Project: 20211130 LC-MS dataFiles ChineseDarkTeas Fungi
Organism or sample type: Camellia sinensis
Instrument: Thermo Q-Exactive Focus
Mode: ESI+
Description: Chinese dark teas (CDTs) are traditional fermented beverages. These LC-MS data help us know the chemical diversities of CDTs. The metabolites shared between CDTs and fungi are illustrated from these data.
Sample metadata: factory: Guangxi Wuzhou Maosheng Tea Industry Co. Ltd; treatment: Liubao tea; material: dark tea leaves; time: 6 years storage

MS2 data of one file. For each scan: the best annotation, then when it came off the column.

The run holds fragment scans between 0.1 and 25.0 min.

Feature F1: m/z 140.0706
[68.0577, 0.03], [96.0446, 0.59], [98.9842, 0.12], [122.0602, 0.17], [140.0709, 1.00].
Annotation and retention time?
Likely formula C7H9NO2 ([M+H]+, ion C7H10NO2+). (p = 0.93). Retention 1.5 min.
Peak assignments: 96.0446: C5H6NO+ (C2H4O lost); 122.0602: C7H8NO+ (H2O lost); 140.0709: C7H10NO2+ precursor

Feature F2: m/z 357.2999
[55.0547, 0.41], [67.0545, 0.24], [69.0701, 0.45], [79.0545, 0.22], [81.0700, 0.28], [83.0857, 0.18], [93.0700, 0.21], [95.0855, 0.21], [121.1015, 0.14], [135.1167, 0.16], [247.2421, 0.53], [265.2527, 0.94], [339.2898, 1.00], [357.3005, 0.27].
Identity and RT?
Composition C21H41O4+; not identified further. Likely class: Glycerolipids. (p = 1.00). Retention 19.0 min.
Peak assignments: 55.0547: C4H7+; 67.0545: C5H7+; 69.0701: C5H9+; 79.0545: C6H7+; 81.0700: C6H9+; 83.0857: C6H11+; 93.0700: C7H9+; 95.0855: C7H11+; 121.1015: C9H13+; 135.1167: C10H15+; 247.2421: C18H31+; 265.2527: C18H33O+ (C3H8O3 lost); 339.2898: C21H39O3+ (H2O lost); 357.3005: C21H41O4+ precursor

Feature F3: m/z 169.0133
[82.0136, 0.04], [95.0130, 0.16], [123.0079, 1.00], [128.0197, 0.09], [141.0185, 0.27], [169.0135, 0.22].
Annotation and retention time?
Composition C7H5O5+; not identified further. (p = 1.00). Retention 3.4 min.
Peak assignments: 95.0130: C5H3O2+ (C2H2O3 lost); 141.0185: C6H5O4+ (CO lost); 169.0135: C7H5O5+ precursor

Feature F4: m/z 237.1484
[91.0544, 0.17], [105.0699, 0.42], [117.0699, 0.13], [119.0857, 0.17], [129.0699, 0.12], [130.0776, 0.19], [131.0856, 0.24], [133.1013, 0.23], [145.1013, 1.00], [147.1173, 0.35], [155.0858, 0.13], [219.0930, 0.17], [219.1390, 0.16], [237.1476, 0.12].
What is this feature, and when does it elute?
Composition C14H21O3+; not identified further. (p = 1.00). Retention 18.2 min.
Peak assignments: 91.0544: C7H7+; 105.0699: C8H9+; 117.0699: C9H9+; 119.0857: C9H11+; 129.0699: C10H9+; 130.0776: C10H10+•; 131.0856: C10H11+; 133.1013: C10H13+; 145.1013: C11H13+ (C3H8O3 lost); 147.1173: C11H15+ (C3H6O3 lost); 155.0858: C12H11+ (C2H10O3 lost); 219.1390: C14H19O2+ (H2O lost); 237.1476: C14H21O3+ precursor

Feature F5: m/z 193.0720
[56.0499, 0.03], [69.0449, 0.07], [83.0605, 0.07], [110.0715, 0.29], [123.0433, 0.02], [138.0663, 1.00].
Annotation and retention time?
Likely formula C8H8N4O2 ([M+H]+, ion C8H9N4O2+). (p = 0.72). Retention 22.1 min.
Peak assignments: 69.0449: C3H5N2+; 83.0605: C4H7N2+; 110.0715: C5H8N3+ (C3HNO2 lost); 138.0663: C6H8N3O+ (C2HNO lost)

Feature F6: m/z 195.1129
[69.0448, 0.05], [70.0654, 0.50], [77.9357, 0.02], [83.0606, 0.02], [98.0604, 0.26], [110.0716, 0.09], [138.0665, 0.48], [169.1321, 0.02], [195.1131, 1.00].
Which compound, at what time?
Composition C10H15N2O2+; not identified further. Likely class: Carboxylic acids and derivatives. (p = 1.00). Retention 5.6 min.
Peak assignments: 69.0448: C3H5N2+; 70.0654: C4H8N+; 98.0604: C5H8NO+ (C5H7NO lost); 195.1131: C10H15N2O2+ precursor

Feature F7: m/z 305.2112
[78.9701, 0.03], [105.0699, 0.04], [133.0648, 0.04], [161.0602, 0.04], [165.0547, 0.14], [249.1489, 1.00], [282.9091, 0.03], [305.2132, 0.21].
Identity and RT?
Composition C19H29O3+; not identified further. (p = 1.00). Retention 19.4 min.
Peak assignments: 105.0699: C8H9+; 133.0648: C9H9O+; 161.0602: C10H9O2+; 165.0547: C9H9O3+; 249.1489: C15H21O3+ (C4H8 lost); 305.2132: C19H29O3+ precursor

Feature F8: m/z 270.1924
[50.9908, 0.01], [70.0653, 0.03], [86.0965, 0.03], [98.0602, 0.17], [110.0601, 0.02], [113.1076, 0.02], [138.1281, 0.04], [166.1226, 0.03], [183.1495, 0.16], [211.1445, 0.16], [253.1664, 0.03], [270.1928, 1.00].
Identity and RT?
Likely formula C12H23N5O2 ([M+H]+, ion C12H24N5O2+). Likely class: Carboxylic acids and derivatives. (p = 0.98). Retention 5.3 min.
Peak assignments: 70.0653: C4H8N+; 86.0965: C5H12N+; 98.0602: C5H8NO+; 110.0601: C6H8NO+; 113.1076: C6H13N2+; 138.1281: C9H16N+; 166.1226: C10H16NO+; 183.1495: C10H19N2O+ (C2H5N3O lost); 211.1445: C11H19N2O2+ (CH5N3 lost); 253.1664: C12H21N4O2+ (NH3 lost); 270.1928: C12H24N5O2+ precursor
Possible structures for C12H23N5O2 [M+H]+ (probability): cyclo(L-Leu-Arg), CC(C)CC1NC(=O)C(CCCNC(=N)N)NC1=O: 44%; CCC(C)C1NC(=O)C(CCCNC(=N)N)NC1=O (in silico): 7%; something else: 49%

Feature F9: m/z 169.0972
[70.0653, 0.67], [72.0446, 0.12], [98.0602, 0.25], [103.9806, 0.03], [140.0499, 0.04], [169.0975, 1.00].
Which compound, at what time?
Likely formula C8H12N2O2 ([M+H]+, ion C8H13N2O2+). (p = 0.94). Retention 4.9 min.
Peak assignments: 70.0653: C4H8N+ (C4H5NO2 lost); 72.0446: C3H6NO+ (C5H7NO lost); 98.0602: C5H8NO+ (C3H5NO lost); 169.0975: C8H13N2O2+ precursor

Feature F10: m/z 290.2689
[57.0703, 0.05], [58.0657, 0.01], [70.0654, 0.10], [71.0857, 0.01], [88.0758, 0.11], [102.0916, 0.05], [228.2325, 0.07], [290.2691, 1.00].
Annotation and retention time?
Composition C16H36NO3+; not identified further. Likely class: Organonitrogen compounds. (p = 1.00). Retention 15.9 min.
Peak assignments: 57.0703: C4H9+; 58.0657: C3H8N+; 70.0654: C4H8N+; 71.0857: C5H11+; 88.0758: C4H10NO+; 102.0916: C5H12NO+; 228.2325: C14H30NO+ (C2H6O2 lost); 290.2691: C16H36NO3+ precursor
